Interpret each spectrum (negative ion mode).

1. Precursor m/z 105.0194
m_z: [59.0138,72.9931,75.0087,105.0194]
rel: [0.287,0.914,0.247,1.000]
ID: The ion is C3H5O4-. Confidence 1.00. Energy setting: 27.5.
Assigned peaks: 59.0138 C2H3O2- loss of CH2O2; 72.9931 C2HO3- loss of CH4O; 75.0087 C2H3O3- loss of CH2O; 105.0194 C3H5O4- precursor

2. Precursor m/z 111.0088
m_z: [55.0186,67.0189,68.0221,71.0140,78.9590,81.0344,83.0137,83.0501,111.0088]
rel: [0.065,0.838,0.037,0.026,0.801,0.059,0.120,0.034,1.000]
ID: Likely formula C5H4O3 ([M-H]-, ion C5H3O3-). Confidence 0.99. Energy setting: 27.5.
Assigned peaks: 55.0186 C3H3O- loss of C2O2; 67.0189 C4H3O- loss of CO2; 83.0137 C4H3O2- loss of CO; 111.0088 C5H3O3- precursor
Structure candidates for C5H4O3 [M-H]-, most likely first: 14% O=C1C=CC(=CO)O1 (in silico); 8% 3-hydroxy-2H-pyran-2-one, O=c1occcc1O; 5% Citraconic anhydride, CC1=CC(=O)OC1=O; 73% none of these

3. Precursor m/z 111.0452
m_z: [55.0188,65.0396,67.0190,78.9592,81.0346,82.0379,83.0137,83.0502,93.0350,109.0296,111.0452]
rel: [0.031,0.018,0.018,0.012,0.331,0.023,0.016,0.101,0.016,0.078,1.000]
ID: The ion is C6H7O2-. Confidence 1.00. Energy setting: 27.5.
Assigned peaks: 55.0188 C3H3O- loss of C3H4O; 65.0396 C5H5- loss of CH2O2; 67.0190 C4H3O- loss of C2H4O; 81.0346 C5H5O- loss of CH2O; 83.0137 C4H3O2- loss of C2H4; 83.0502 C5H7O- loss of CO; 93.0350 C6H5O- loss of H2O; 111.0452 C6H7O2- precursor

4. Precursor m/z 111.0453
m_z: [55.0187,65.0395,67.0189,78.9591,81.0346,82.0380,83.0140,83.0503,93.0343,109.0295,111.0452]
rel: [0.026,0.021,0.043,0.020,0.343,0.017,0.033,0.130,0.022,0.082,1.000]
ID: The ion is C6H7O2-. Confidence 1.00. Energy setting: 27.5.
Assigned peaks: 55.0187 C3H3O- loss of C3H4O; 65.0395 C5H5- loss of CH2O2; 67.0189 C4H3O- loss of C2H4O; 81.0346 C5H5O- loss of CH2O; 83.0140 C4H3O2- loss of C2H4; 83.0503 C5H7O- loss of CO; 93.0343 C6H5O- loss of H2O; 111.0452 C6H7O2- precursor

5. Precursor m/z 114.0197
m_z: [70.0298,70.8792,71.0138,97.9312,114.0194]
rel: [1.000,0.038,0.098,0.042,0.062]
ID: Likely formula C4H5NO3 ([M-H]-, ion C4H4NO3-). Confidence 0.99. Energy setting: 27.5.
Assigned peaks: 70.0298 C3H4NO- loss of CO2; 71.0138 C3H3O2- loss of HNCO; 114.0194 C4H4NO3- precursor
Structure candidates for C4H5NO3 [M-H]-, most likely first: 32% Maleamic acid, NC(=O)C=CC(=O)O; 7% 4-oxoazetidine-2-carboxylic acid, O=C1CC(C(=O)O)N1; 5% 3-formamidoprop-2-enoic acid, O=CNC=CC(=O)O; 56% none of these

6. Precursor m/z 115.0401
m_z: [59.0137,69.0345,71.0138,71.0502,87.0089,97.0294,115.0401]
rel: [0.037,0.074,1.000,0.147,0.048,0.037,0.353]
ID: The ion is C5H7O3-. Confidence 1.00. Energy setting: 27.5.
Assigned peaks: 69.0345 C4H5O- loss of CH2O2; 71.0138 C3H3O2- loss of C2H4O; 71.0502 C4H7O- loss of CO2; 87.0089 C3H3O3- loss of C2H4; 115.0401 C5H7O3- precursor

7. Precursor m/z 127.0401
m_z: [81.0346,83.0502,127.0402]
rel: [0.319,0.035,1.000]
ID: The ion is C6H7O3-. Confidence 1.00. Energy setting: 27.5.
Assigned peaks: 81.0346 C5H5O- loss of CH2O2; 83.0502 C5H7O- loss of CO2; 127.0402 C6H7O3- precursor

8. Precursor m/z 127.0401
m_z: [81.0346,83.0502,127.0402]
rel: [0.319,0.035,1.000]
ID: The ion is C6H7O3-. Confidence 1.00. Energy setting: 27.5.
Assigned peaks: 81.0346 C5H5O- loss of CH2O2; 83.0502 C5H7O- loss of CO2; 127.0402 C6H7O3- precursor

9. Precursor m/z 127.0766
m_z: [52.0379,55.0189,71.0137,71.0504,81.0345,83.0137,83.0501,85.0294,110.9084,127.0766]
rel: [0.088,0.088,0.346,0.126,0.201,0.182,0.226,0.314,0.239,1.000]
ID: Likely formula C7H12O2 ([M-H]-, ion C7H11O2-). Confidence 0.97. Energy setting: 27.5.
Assigned peaks: 55.0189 C3H3O- loss of C4H8O; 71.0137 C3H3O2- loss of C4H8; 71.0504 C4H7O- loss of C3H4O; 81.0345 C5H5O- loss of C2H6O; 83.0137 C4H3O2- loss of C3H8; 83.0501 C5H7O- loss of C2H4O; 85.0294 C4H5O2- loss of C3H6; 127.0766 C7H11O2- precursor
Structure candidates for C7H12O2 [M-H]-, most likely first: 22% Cyclohexanecarboxylic acid, O=C(O)C1CCCCC1; 5% 4-Heptenoic acid, CCC=CCCC(=O)O; 5% 1-methylcyclopentanecarboxylic acid, CC1(C(=O)O)CCCC1; 68% none of these

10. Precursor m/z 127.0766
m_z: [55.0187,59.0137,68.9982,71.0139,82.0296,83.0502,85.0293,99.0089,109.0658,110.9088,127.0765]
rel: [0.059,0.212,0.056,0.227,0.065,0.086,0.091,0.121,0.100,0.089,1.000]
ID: Likely formula C7H12O2 ([M-H]-, ion C7H11O2-). Confidence 0.95. Energy setting: 27.5.
Assigned peaks: 55.0187 C3H3O- loss of C4H8O; 59.0137 C2H3O2- loss of C5H8; 68.9982 C3HO2- loss of C4H10; 71.0139 C3H3O2- loss of C4H8; 83.0502 C5H7O- loss of C2H4O; 85.0293 C4H5O2- loss of C3H6; 109.0658 C7H9O- loss of H2O; 127.0765 C7H11O2- precursor

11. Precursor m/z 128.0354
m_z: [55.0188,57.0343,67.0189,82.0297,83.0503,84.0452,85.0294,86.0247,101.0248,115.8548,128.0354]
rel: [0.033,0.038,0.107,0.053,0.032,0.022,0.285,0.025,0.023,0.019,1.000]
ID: The ion is C5H6NO3-. Confidence 1.00. Energy setting: 27.5.
Assigned peaks: 55.0188 C3H3O- loss of C2H3NO2; 57.0343 C3H5O- loss of C2HNO2; 67.0189 C4H3O- loss of CH3NO2; 82.0297 C4H4NO- loss of CH2O2; 84.0452 C4H6NO- loss of CO2; 85.0294 C4H5O2- loss of HNCO; 86.0247 C3H4NO2- loss of C2H2O; 101.0248 C4H5O3- loss of HCN; 128.0354 C5H6NO3- precursor

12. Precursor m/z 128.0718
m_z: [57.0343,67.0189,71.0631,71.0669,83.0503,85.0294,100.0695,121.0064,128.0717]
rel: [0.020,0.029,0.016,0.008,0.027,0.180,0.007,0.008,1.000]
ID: Likely formula C6H11NO2 ([M-H]-, ion C6H10NO2-). Confidence 0.95. Energy setting: 27.5.
Assigned peaks: 57.0343 C3H5O- loss of C3H5NO; 67.0189 C4H3O- loss of C2H7NO; 83.0503 C5H7O- loss of CH3NO; 85.0294 C4H5O2- loss of C2H5N; 128.0717 C6H10NO2- precursor

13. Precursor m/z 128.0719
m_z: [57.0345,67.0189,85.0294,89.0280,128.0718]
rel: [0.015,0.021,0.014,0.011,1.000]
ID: Likely formula C6H11NO2 ([M-H]-, ion C6H10NO2-). Confidence 0.91. Energy setting: 27.5.
Assigned peaks: 57.0345 C3H5O- loss of C3H5NO; 67.0189 C4H3O- loss of C2H7NO; 85.0294 C4H5O2- loss of C2H5N; 128.0718 C6H10NO2- precursor

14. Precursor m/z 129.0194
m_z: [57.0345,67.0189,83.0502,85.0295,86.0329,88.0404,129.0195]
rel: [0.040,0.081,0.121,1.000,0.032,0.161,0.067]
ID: Likely formula C5H6O4 ([M-H]-, ion C5H5O4-). Confidence 0.94. Energy setting: 27.5.
Assigned peaks: 57.0345 C3H5O- loss of C2O3; 67.0189 C4H3O- loss of CH2O3; 85.0295 C4H5O2- loss of CO2; 129.0195 C5H5O4- precursor
Structure candidates for C5H6O4 [M-H]-, most likely first: 21% 3-hydroxy-2,3-dihydrofuran-5-carboxylic acid, O=C(O)C1=CC(O)CO1; 10% 4-(hydroxymethyl)-3,6-dioxabicyclo[3.1.0]hexan-2-one, O=C1OC(CO)C2OC12; 5% 5-hydroxy-3,7-dioxabicyclo[4.1.0]heptan-2-one, O=C1OCC(O)C2OC12; 64% none of these

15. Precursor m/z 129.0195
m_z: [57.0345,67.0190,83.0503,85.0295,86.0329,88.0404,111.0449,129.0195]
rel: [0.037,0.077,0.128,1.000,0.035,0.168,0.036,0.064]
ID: Likely formula C5H6O4 ([M-H]-, ion C5H5O4-). Confidence 0.94. Energy setting: 27.5.
Assigned peaks: 67.0190 C4H3O- loss of CH2O3; 85.0295 C4H5O2- loss of CO2; 129.0195 C5H5O4- precursor
Structure candidates for C5H6O4 [M-H]-, most likely first: 40% Citraconic acid, CC(=CC(=O)O)C(=O)O; 7% 2-methyl-3,4-dioxobutanoic acid, CC(C(=O)O)C(=O)C=O; 4% O=C1CCC(C(=O)O)O1; 4% 2,5-dioxopentanoic acid, O=CCCC(=O)C(=O)O; 45% none of these

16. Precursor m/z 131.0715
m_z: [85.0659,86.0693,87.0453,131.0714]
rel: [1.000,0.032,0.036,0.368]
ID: The ion is C6H11O3-. Confidence 1.00. Energy setting: 27.5.
Assigned peaks: 85.0659 C5H9O- loss of CH2O2; 131.0714 C6H11O3- precursor

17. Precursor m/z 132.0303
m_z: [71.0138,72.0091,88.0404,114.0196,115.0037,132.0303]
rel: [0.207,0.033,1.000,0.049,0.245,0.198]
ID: Best structure, with high confidence: Aspartic acid, NC(CC(=O)O)C(=O)O (C4H7NO4, [M-H]-). Confidence 0.97. Energy setting: 27.5.
Assigned peaks: 71.0138 C3H3O2- loss of CH3NO2; 88.0404 C3H6NO2- loss of CO2; 114.0196 C4H4NO3- loss of H2O; 115.0037 C4H3O4- loss of NH3; 132.0303 C4H6NO4- precursor
Structure candidates for C4H7NO4 [M-H]-, most likely first: 97% Aspartic acid, NC(CC(=O)O)C(=O)O; 3% none of these

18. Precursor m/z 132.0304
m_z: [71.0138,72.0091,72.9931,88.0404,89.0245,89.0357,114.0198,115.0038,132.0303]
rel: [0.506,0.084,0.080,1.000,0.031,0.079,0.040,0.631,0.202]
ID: Best structure, with high confidence: Aspartic acid, NC(CC(=O)O)C(=O)O (C4H7NO4, [M-H]-). Likely class: Carboxylic acids and derivatives. Confidence 0.94. Energy setting: 27.5.
Assigned peaks: 71.0138 C3H3O2- loss of CH3NO2; 72.0091 C2H2NO2- loss of C2H4O2; 72.9931 C2HO3- loss of C2H5NO; 88.0404 C3H6NO2- loss of CO2; 114.0198 C4H4NO3- loss of H2O; 115.0038 C4H3O4- loss of NH3; 132.0303 C4H6NO4- precursor
Structure candidates for C4H7NO4 [M-H]-, most likely first: 94% Aspartic acid, NC(CC(=O)O)C(=O)O; 6% none of these

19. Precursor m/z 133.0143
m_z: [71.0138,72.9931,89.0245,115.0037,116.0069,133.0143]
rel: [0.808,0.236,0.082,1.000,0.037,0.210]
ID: The ion is C4H5O5-. Likely class: Hydroxy acids and derivatives. Confidence 1.00. Energy setting: 27.5.
Assigned peaks: 71.0138 C3H3O2- loss of CH2O3; 72.9931 C2HO3- loss of C2H4O2; 89.0245 C3H5O3- loss of CO2; 115.0037 C4H3O4- loss of H2O; 133.0143 C4H5O5- precursor

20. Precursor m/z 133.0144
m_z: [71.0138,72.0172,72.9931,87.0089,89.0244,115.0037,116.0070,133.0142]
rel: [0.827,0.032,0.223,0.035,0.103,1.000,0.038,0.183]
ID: The ion is C4H5O5-. Likely class: Hydroxy acids and derivatives. Confidence 1.00. Energy setting: 27.5.
Assigned peaks: 71.0138 C3H3O2- loss of CH2O3; 72.9931 C2HO3- loss of C2H4O2; 89.0244 C3H5O3- loss of CO2; 115.0037 C4H3O4- loss of H2O; 133.0142 C4H5O5- precursor

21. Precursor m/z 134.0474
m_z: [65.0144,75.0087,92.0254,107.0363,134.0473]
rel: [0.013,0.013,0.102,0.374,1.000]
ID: Level 2: Adenine | C5H5N5 | [M-H]- | Nc1nc[nH]c2ncnc1-2. Energy setting: 27.5.
Assigned peaks: 65.0144 C3HN2- loss of C2H3N3; 92.0254 C4H2N3- loss of CH2N2; 107.0363 C4H3N4- loss of HCN; 134.0473 C5H4N5- precursor

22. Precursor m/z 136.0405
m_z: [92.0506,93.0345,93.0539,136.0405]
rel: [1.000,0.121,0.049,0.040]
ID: Likely formula C7H7NO2 ([M-H]-, ion C7H6NO2-). Confidence 0.96. Energy setting: 27.5.
Assigned peaks: 92.0506 C6H6N- loss of CO2; 93.0345 C6H5O- loss of HNCO; 136.0405 C7H6NO2- precursor
Structure candidates for C7H7NO2 [M-H]-, most likely first: 5% 2-Aminobenzoic acid, Nc1ccccc1C(=O)O; 3% N-hydroxy-N-phenylformamide, O=CN(O)c1ccccc1; 3% 4-aminobenzoic acid, Nc1ccc(C(=O)O)cc1; 89% none of these

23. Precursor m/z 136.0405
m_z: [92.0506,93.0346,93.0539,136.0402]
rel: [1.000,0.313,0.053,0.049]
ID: Likely formula C7H7NO2 ([M-H]-, ion C7H6NO2-). Confidence 0.97. Energy setting: 27.5.
Assigned peaks: 92.0506 C6H6N- loss of CO2; 93.0346 C6H5O- loss of HNCO; 136.0402 C7H6NO2- precursor
Structure candidates for C7H7NO2 [M-H]-, most likely first: 9% 4-aminobenzoic acid, Nc1ccc(C(=O)O)cc1; 4% 2-Aminobenzoic acid, Nc1ccccc1C(=O)O; 3% phenylcarbamic acid, O=C(O)Nc1ccccc1; 84% none of these

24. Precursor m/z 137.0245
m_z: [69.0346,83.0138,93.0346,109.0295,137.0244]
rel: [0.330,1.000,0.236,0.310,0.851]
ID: Likely formula C7H6O3 ([M-H]-, ion C7H5O3-). Confidence 0.99. Energy setting: 27.5.
Assigned peaks: 83.0138 C4H3O2- loss of C3H2O; 93.0346 C6H5O- loss of CO2; 109.0295 C6H5O2- loss of CO; 137.0244 C7H5O3- precursor
Structure candidates for C7H6O3 [M-H]-, most likely first: 16% 3,5-Dihydroxybenzaldehyde, O=Cc1cc(O)cc(O)c1; 11% 3,6-dihydroxycyclohepta-2,4,6-trien-1-one, O=c1cc(O)ccc(O)c1; 7% O=c1ccc(O)ccc1O (in silico); 6% O=C1C=CC(O)=CC1=CO; 60% none of these

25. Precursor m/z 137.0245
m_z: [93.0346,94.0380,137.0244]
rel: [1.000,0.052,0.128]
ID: Likely formula C7H6O3 ([M-H]-, ion C7H5O3-). Confidence 0.99. Energy setting: 27.5.
Assigned peaks: 93.0346 C6H5O- loss of CO2; 137.0244 C7H5O3- precursor
Structure candidates for C7H6O3 [M-H]-, most likely first: 43% Salicylic acid, O=C(O)c1ccccc1O; 12% 4-oxocyclohexa-2,5-diene-1-carboxylic acid, O=C1C=CC(C(=O)O)C=C1; 8% O=C(O)C1=CC(=CO)C=C1; 7% 3-hydroxybenzoic acid, O=C(O)c1cccc(O)c1; 30% none of these

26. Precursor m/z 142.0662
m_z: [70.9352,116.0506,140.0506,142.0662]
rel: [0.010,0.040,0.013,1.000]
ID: Likely formula C10H9N ([M-H]-, ion C10H8N-). Likely class: Indoles and derivatives. Confidence 0.98. Energy setting: 27.5.
Assigned peaks: 116.0506 C8H6N- loss of C2H2; 142.0662 C10H8N- precursor
Structure candidates for C10H9N [M-H]-, most likely first: 13% 3-ethenyl-1H-indole, C=Cc1c[nH]c2ccccc12; 4% 2-ethenyl-1H-indole, C=Cc1cc2ccccc2[nH]1; 3% 1-ethenyl-2H-isoindole, C=Cc1[nH]cc2ccccc12; 80% none of these

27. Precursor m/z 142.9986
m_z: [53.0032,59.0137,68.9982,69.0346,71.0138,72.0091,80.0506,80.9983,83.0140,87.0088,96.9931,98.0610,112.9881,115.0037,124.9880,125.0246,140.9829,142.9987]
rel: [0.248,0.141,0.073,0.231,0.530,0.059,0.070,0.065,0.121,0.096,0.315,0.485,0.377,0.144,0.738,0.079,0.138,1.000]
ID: The ion is C5H3O5-. Confidence 0.99. Energy setting: 27.5.
Assigned peaks: 53.0032 C3HO- loss of C2H2O4; 59.0137 C2H3O2- loss of C3O3; 68.9982 C3HO2- loss of C2H2O3; 71.0138 C3H3O2- loss of C2O3; 80.9983 C4HO2- loss of CH2O3; 87.0088 C3H3O3- loss of C2O2; 96.9931 C4HO3- loss of CH2O2; 112.9881 C4HO4- loss of CH2O; 115.0037 C4H3O4- loss of CO; 142.9987 C5H3O5- precursor

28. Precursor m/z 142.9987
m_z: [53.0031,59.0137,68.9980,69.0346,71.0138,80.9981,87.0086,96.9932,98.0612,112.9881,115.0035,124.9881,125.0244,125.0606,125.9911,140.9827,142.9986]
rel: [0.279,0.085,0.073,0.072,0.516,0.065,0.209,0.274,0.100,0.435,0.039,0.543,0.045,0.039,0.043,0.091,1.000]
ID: The ion is C5H3O5-. Confidence 1.00. Energy setting: 27.5.
Assigned peaks: 53.0031 C3HO- loss of C2H2O4; 59.0137 C2H3O2- loss of C3O3; 68.9980 C3HO2- loss of C2H2O3; 71.0138 C3H3O2- loss of C2O3; 80.9981 C4HO2- loss of CH2O3; 87.0086 C3H3O3- loss of C2O2; 96.9932 C4HO3- loss of CH2O2; 112.9881 C4HO4- loss of CH2O; 115.0035 C4H3O4- loss of CO; 142.9986 C5H3O5- precursor

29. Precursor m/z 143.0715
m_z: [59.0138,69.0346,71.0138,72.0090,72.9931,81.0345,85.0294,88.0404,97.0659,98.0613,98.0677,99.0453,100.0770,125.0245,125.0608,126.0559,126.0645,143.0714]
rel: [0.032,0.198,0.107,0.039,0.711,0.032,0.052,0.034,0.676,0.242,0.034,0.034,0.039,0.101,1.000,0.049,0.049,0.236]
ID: The ion is C7H11O3-. Confidence 1.00. Energy setting: 27.5.
Assigned peaks: 69.0346 C4H5O- loss of C3H6O2; 71.0138 C3H3O2- loss of C4H8O; 72.9931 C2HO3- loss of C5H10; 85.0294 C4H5O2- loss of C3H6O; 97.0659 C6H9O- loss of CH2O2; 125.0608 C7H9O2- loss of H2O; 143.0714 C7H11O3- precursor

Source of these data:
Source given for the study: Saraca dives
Mass spectrometer: Q Exactive
Title: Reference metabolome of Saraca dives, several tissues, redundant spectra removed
